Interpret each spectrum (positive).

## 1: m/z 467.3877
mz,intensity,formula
189.164,44,
191.178,69,
203.178,27,
205.194,48,C15H25+
215.178,18,C16H23+
217.193,40,C16H25+
245.226,32,C18H29+
407.365,97,C30H47+ loss of C2H4O2
408.367,19,
467.385,100,precursor
-> The ion is C32H51O2+. Retention 15.8 min.

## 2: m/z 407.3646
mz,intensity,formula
95.086,10,C7H11+
109.101,28,C8H13+
135.117,11,
161.131,9,
189.164,13,
191.179,12,
203.180,17,
215.178,10,C16H23+
217.193,26,C16H25+
407.361,100,
-> The ion is C30H47+. Retention 15.8 min.
Structure candidates for C30H50O2 [M+H-2H2O]+, most likely first: Betulin, C=C(C)C1CCC2(CO)CCC3(C)C(CCC4C5(C)CCC(O)C(C)(C)C5CCC43C)C12 0.13; something else 0.87

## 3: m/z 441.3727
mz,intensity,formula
109.101,9,C8H13+
137.133,8,C10H17+
147.116,9,C11H15+
149.132,10,
161.132,9,
191.178,14,
203.178,15,
205.193,12,C15H25+
423.360,31,C30H47O+ loss of H2O
441.370,100,precursor
-> The ion is C30H49O2+. Retention 15.8 min.

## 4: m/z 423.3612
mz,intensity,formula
109.102,10,C8H13+
123.118,13,
137.132,13,C10H17+
173.134,10,
203.140,19,C14H19O+
203.181,12,
205.194,10,C15H25+
337.286,33,C25H37+ loss of C5H10O
405.350,32,C30H45+ loss of H2O
423.360,100,precursor
-> The ion is C30H47O+. May be an in-source fragment of scan 3. Retention 15.8 min.

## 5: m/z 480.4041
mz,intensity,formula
111.116,6,C8H15+
125.059,9,C7H9O2+
127.039,6,C6H7O3+
167.070,31,C9H11O3+
319.331,6,
337.343,23,C23H45O+
403.354,32,C27H47O2+ loss of C2H7NO2
445.366,17,C29H49O3+ loss of H2O + NH3
463.376,100,C29H51O4+ loss of NH3
464.378,22,
-> The ion is C29H54NO4+. Retention 15.9 min.

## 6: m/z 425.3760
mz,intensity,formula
95.086,14,C7H11+
109.101,17,C8H13+
123.116,24,
215.178,13,C16H23+
229.193,34,C17H25+
241.196,14,C18H25+
247.203,40,C17H27O+
259.205,29,C18H27O+
407.365,36,C30H47+ loss of H2O
425.375,100,precursor
-> The ion is C30H49O+. Retention 15.9 min.

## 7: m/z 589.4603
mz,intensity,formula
95.085,10,C7H11+
109.101,18,C8H13+
151.111,26,C10H15O+
217.194,11,C16H25+
285.221,10,C20H29O+
285.234,10,
403.334,24,C30H43+
421.345,100,C30H45O+
422.346,24,
589.459,50,precursor
-> The ion is C40H61O3+. Retention 15.9 min.

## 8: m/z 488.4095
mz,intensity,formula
191.179,5,
201.163,11,C15H21+
203.178,7,
219.174,7,C15H23O+
241.183,6,
439.354,17,C30H47O2+ loss of CH7NO
453.369,21,C31H49O2+ loss of H2O + NH3
471.381,39,C31H51O3+ loss of NH3
472.385,10,
488.408,100,precursor
-> Ion C31H54NO3+, likely [M+NH4]+ of C31H50O3; structure open. Retention 16.0 min.

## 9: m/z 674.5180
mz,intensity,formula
125.095,7,C8H13O+
163.111,10,C11H15O+
193.122,15,C12H17O2+
199.131,13,C11H19O3+
239.235,9,C16H31O+
267.158,43,C15H23O4+
313.271,100,C19H37O3+
314.276,12,
401.253,11,C21H37O7+
505.387,13,
-> Ion C37H72NO9+, likely [M+NH4]+ of C37H68O9; structure open. Retention 16.0 min.

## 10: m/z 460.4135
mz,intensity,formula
95.086,10,C7H11+
109.101,12,C8H13+
191.178,12,
205.195,55,C15H25+
206.198,7,
219.208,18,C16H27+
237.183,7,C15H25O2+
261.258,7,C19H33+
443.385,100,C30H51O2+ loss of NH3
444.388,21,
-> Ion C30H54NO2+, likely [M+NH4]+ of C30H50O2; structure open. Retention 16.0 min.

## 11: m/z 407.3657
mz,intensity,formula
109.100,18,C8H13+
161.134,10,
177.162,14,C13H21+
189.162,29,
191.180,9,
201.163,12,C15H21+
203.177,25,
215.178,10,C16H23+
217.192,16,C16H25+
407.365,100,precursor
-> The ion is C30H47+. Retention 16.1 min.
Structure candidates for C30H50O2 [M+H-2H2O]+, most likely first: Betulin, C=C(C)C1CCC2(CO)CCC3(C)C(CCC4C5(C)CCC(O)C(C)(C)C5CCC43C)C12 0.13; something else 0.87

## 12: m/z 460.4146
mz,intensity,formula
95.085,10,C7H11+
109.101,15,C8H13+
123.116,9,
149.132,8,
163.147,7,
191.178,12,
205.194,50,C15H25+
219.210,28,C16H27+
443.387,100,C30H51O2+ loss of NH3
444.389,26,
-> Ion C30H54NO2+, likely [M+NH4]+ of C30H50O2; structure open. Retention 16.1 min.

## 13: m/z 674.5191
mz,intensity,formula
193.122,27,C12H17O2+
239.236,8,C16H31O+
267.157,77,C15H23O4+
268.162,6,
313.272,100,C19H37O3+
314.274,12,
401.252,16,C21H37O7+
505.386,38,
506.388,7,
674.514,8,precursor
-> Ion C37H72NO9+, likely [M+NH4]+ of C37H68O9; structure open. Retention 16.2 min.

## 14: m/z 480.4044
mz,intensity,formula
139.075,6,C8H11O2+
167.070,4,C9H11O3+
177.091,24,C11H13O2+
399.359,6,C28H47O+ loss of CH7NO3
417.370,4,C28H49O2+ loss of CH5NO2
427.355,11,C29H47O2+ loss of 2 H2O + NH3
445.366,61,C29H49O3+ loss of H2O + NH3
446.369,12,
463.377,100,C29H51O4+ loss of NH3
464.380,18,
-> The ion is C29H54NO4+. Retention 16.2 min.

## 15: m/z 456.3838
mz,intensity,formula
109.100,14,C8H13+
205.193,31,C15H25+
217.195,11,C16H25+
221.152,9,C14H21O2+
247.166,9,C16H23O2+
421.344,24,C30H45O+ loss of H2O + NH3
423.365,12,
439.356,100,C30H47O2+ loss of NH3
440.358,22,
456.380,17,precursor
-> Ion C30H50NO2+, likely [M+NH4]+ of C30H46O2; structure open. Retention 16.2 min.

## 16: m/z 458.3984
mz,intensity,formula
109.101,6,C8H13+
167.107,6,C10H15O2+
191.178,8,
205.193,16,C15H25+
405.349,38,C30H45+ loss of 2 H2O + NH3
406.351,8,
423.360,61,C30H47O+ loss of H2O + NH3
424.363,11,
441.370,100,C30H49O2+ loss of NH3
442.375,25,
-> The ion is C30H52NO2+. Retention 16.2 min.

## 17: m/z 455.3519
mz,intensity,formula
95.085,15,C7H11+
109.100,12,C8H13+
163.146,11,
177.163,10,C13H21+
191.178,10,
205.194,65,C15H25+
421.350,11,
437.337,11,C30H45O2+ loss of H2O
439.353,40,
455.348,100,precursor
-> The ion is C30H47O3+. Retention 16.3 min.

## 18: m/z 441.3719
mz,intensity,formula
95.086,10,C7H11+
109.101,9,C8H13+
121.100,9,
149.133,12,
191.179,18,
203.178,11,
205.195,14,C15H25+
405.350,15,C30H45+ loss of 2 H2O
423.359,30,C30H47O+ loss of H2O
441.370,100,precursor
-> The ion is C30H49O2+. Possibly an in-source product of scan 16. Retention 16.3 min.

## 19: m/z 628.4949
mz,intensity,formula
185.080,100,C9H13O4+
191.179,22,
203.090,40,C9H15O5+
261.220,26,C18H29O+
299.255,56,C18H35O3+
335.256,29,C21H35O3+
409.380,97,C30H49+
423.356,36,
439.358,42,C30H47O2+
493.388,65,C30H53O5+
-> The ion is C39H66NO5+. Retention 16.3 min.

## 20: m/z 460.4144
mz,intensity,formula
109.100,9,C8H13+
189.163,21,
205.194,27,C15H25+
207.173,100,C14H23O+
219.209,12,C16H27+
407.366,16,C30H47+ loss of 2 H2O + NH3
425.375,47,C30H49O+ loss of H2O + NH3
426.377,10,
443.387,61,C30H51O2+ loss of NH3
444.389,13,
-> The ion is C30H54NO2+. Retention 16.4 min.

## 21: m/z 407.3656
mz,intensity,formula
95.083,9,
109.101,17,C8H13+
159.118,12,C12H15+
177.165,15,C13H21+
187.147,9,C14H19+
189.164,30,
201.161,13,C15H21+
205.195,13,C15H25+
217.192,10,
407.363,100,precursor
-> The ion is C30H47+. May be an in-source fragment. Retention 16.4 min.

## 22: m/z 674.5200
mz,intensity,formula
109.101,15,C8H13+
135.080,12,C9H11O+
139.112,40,C9H15O+
227.127,14,C12H19O4+
229.142,21,C12H21O4+
313.271,80,C19H37O3+
401.253,14,C21H37O7+
467.370,100,C28H51O5+
468.374,19,
674.518,11,precursor
-> Ion C37H72NO9+, likely [M+NH4]+ of C37H68O9; structure open. Retention 16.4 min.

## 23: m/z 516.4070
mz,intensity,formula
95.049,11,C6H7O+
109.101,10,C8H13+
149.130,10,
191.180,18,
203.179,18,
205.198,17,
325.287,12,C24H37+
439.355,100,C30H47O2+ loss of C2H7NO2
440.352,15,C29H46NO2+ loss of C3H8O2
499.396,11,
-> Ion C32H54NO4+, likely [M+NH4]+ of C32H50O4; structure open. Class: Prenol lipids. Retention 16.4 min.

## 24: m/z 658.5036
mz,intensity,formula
161.132,15,
163.147,20,
189.163,26,
191.178,17,
203.178,63,
217.193,14,C16H25+
245.224,14,C18H29+
407.366,18,C30H47+
441.370,100,C30H49O2+
442.372,26,
-> Ion C40H68NO6+, likely [M+NH4]+ of C40H64O6; structure open. Retention 16.4 min.

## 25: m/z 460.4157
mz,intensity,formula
189.163,19,
205.195,10,C15H25+
207.175,100,C14H23O+
208.177,9,
219.210,8,C16H27+
407.366,14,C30H47+ loss of 2 H2O + NH3
425.377,48,C30H49O+ loss of H2O + NH3
426.380,9,
443.386,9,C30H51O2+ loss of NH3
460.414,7,precursor
-> Ion C30H54NO2+, likely [M+NH4]+ of C30H50O2; structure open. Retention 16.4 min.

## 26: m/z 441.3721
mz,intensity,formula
95.085,14,C7H11+
109.101,14,C8H13+
121.101,20,
135.116,12,
149.132,13,
189.162,15,
191.179,18,
203.178,23,
423.359,35,C30H47O+ loss of H2O
441.370,100,precursor
-> The ion is C30H49O2+. Retention 16.5 min.

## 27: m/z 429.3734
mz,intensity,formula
149.095,2,C10H13O+
163.111,7,C11H15O+
165.091,28,C10H13O2+
166.094,2,
177.091,2,C11H13O2+
191.106,2,C12H15O2+
205.122,4,C13H17O2+
219.137,3,C14H19O2+
411.360,2,C29H47O+ loss of H2O
429.373,100,precursor
-> The ion is C29H49O2+. Class: Prenol lipids. Retention 16.5 min.
Structure candidates for C29H48O2 [M+H]+, most likely first: Cc1c(C)c2c(c(C)c1O)CCC(C)(C=CCC(C)CCCC(C)CCCC(C)C)O2 0.26; something else 0.74

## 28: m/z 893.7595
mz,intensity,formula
163.110,2,
165.091,11,C10H13O2+
429.372,100,C29H49O2+
430.374,20,
-> The ion is C58H101O6+. Retention 16.5 min.

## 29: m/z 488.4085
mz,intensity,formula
137.131,2,
149.131,2,
151.147,2,
205.194,10,C15H25+
439.355,5,C30H47O2+ loss of CH7NO
471.382,100,C31H51O3+ loss of NH3
472.383,19,
-> Ion C31H54NO3+, likely [M+NH4]+ of C31H50O3; structure open. Retention 16.5 min.

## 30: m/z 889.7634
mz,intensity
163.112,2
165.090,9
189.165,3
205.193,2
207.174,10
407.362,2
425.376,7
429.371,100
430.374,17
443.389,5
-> Not annotated. Retention 16.5 min.

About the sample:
Source given for the study: eudicotyledons
Acquired on: Maxis II q-TOF
Preparation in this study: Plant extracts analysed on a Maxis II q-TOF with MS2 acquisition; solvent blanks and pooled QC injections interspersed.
Title: Various plant parts
MassIVE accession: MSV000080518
